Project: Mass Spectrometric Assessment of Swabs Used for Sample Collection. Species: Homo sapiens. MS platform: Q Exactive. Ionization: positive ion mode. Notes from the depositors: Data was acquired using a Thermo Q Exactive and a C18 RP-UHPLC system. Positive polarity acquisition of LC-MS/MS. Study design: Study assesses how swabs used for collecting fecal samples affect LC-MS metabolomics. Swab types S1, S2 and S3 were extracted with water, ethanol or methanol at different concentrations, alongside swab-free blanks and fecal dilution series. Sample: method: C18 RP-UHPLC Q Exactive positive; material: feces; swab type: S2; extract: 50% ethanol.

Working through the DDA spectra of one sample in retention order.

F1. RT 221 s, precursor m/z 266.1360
> 73.0288;13 C3H5O2+
> 81.0700;9 C6H9+
> 89.0598;10 C4H9O2+
> 93.0698;8 C7H9+
> 95.0856;8 C7H11+
> 99.0442;9 C5H7O2+
> 107.0857;8 C8H11+
> 123.0806;7 C8H11O+
> 137.0965;9 C9H13O+
> 180.1389;8 C11H18NO+
> 195.0994;19 C9H16NaO3+
> 247.1329;7
> 248.1289;7
> 266.1374;100 C12H21NNaO4+ (precursor)
Call: Ion formula C12H21NNaO4+; adduct and structure open. This ion alone may not settle the call.

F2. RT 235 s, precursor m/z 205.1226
> 105.0701;12 C8H9+
> 117.0700;15 C9H9+
> 119.0856;13 C9H11+
> 145.0652;17 C10H9O+
> 145.1014;48 C11H13+
> 147.0807;31 C10H11O+
> 149.0601;19 C9H9O2+
> 159.1171;17 C12H15+
> 162.1040;13 C11H14O+•
> 163.1120;93 C11H15O+
> 173.0605;14
> 184.0934;16
> 187.1123;14 C13H15O+
> 205.1226;100 C13H17O2+ (precursor)
Call: Ion formula C13H17O2+; adduct and structure open.

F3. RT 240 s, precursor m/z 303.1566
> 81.0701;21 C6H9+
> 93.0700;13 C7H9+
> 95.0856;15 C7H11+
> 123.0441;26 C7H7O2+
> 135.0807;17 C9H11O+
> 137.0600;15 C8H9O2+
> 145.1012;14 C11H13+
> 147.0445;19 C9H7O2+
> 151.0393;58 C8H7O3+
> 175.1120;14 C12H15O+
> 180.1021;25
> 182.1181;18
> 285.1859;9
> 303.1581;100 C16H24NaO4+ (precursor)
Call: Ion formula C16H24NaO4+; adduct and structure open. This ion alone may not settle the call.

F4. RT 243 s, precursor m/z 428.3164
> 83.0856;5 C6H11+
> 93.0700;6 C7H9+
> 97.1014;7 C7H13+
> 100.0758;4 C5H10NO+
> 107.0856;6 C8H11+
> 111.0807;4 C7H11O+
> 123.0443;5 C7H7O2+
> 125.0962;8 C8H13O+
> 128.0708;21 C6H10NO2+
> 139.0755;16 C8H11O2+
> 161.1325;5 C12H17+
> 167.0710;7 C9H11O3+
> 177.0547;5 C10H9O3+
> 428.3167;100 C27H42NO3+ (precursor)
Call: Ion C27H42NO3+; neutral C27H41NO3, RDBE 8; structure open.

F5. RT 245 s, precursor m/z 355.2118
> 55.0548;31 C4H7+
> 81.0701;26 C6H9+
> 83.0858;83 C6H11+
> 93.0699;24 C7H9+
> 97.1014;37 C7H13+
> 107.0857;26 C8H11+
> 111.0805;45 C7H11O+
> 125.0962;62 C8H13O+
> 139.0755;43 C8H11O2+
> 157.0864;30 C8H13O3+
> 167.0708;40 C9H11O3+
> 175.0969;69 C8H15O4+
> 189.1126;23 C9H17O4+
> 355.2119;100 C19H31O6+ (precursor)
Call: Best ion formula, uncertain: C19H31O6+.

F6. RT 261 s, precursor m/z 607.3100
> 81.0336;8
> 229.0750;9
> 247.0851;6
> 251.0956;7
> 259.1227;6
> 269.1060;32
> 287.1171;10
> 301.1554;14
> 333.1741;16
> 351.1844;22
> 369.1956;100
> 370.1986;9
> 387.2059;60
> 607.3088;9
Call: Not annotated.

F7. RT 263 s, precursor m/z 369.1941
> 55.0548;22 C4H7+
> 67.0547;20 C5H7+
> 79.0545;16 C6H7+
> 83.0858;19 C6H11+
> 97.1013;70 C7H13+
> 107.0857;24 C8H11+
> 125.0963;100 C8H13O+
> 153.0912;34 C9H13O2+
> 171.1018;17 C9H15O3+
> 189.1124;77 C9H17O4+
> 229.0754;20 C7H17O6S+
> 269.1062;23 C10H21O6S+
> 351.1848;18 C16H31O6S+
> 369.1938;35 C16H33O7S+ (precursor)
Call: Formula only (level 4): ion C16H33O7S+; adduct uncertain. May be an in-source fragment of F6.

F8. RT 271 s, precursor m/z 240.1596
> 69.0339;4
> 84.0446;10
> 86.0602;16 C4H8NO+
> 87.0443;14 C4H7O2+
> 98.0602;6 C5H8NO+
> 109.1014;5
> 119.0857;3 C9H11+
> 137.0964;6 C9H13O+
> 154.1229;67 C9H16NO+
> 166.0866;13
> 194.1543;30
> 222.1494;100 C13H20NO2+
> 223.1525;6
> 240.1597;43 C13H22NO3+ (precursor)
Call: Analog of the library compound (O=C(O)CCCNCCCc1ccccc1); mass difference +18.0106, +H2O. 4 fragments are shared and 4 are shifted. That gives C13H22NO3+. Treat the relationship as a lead only.
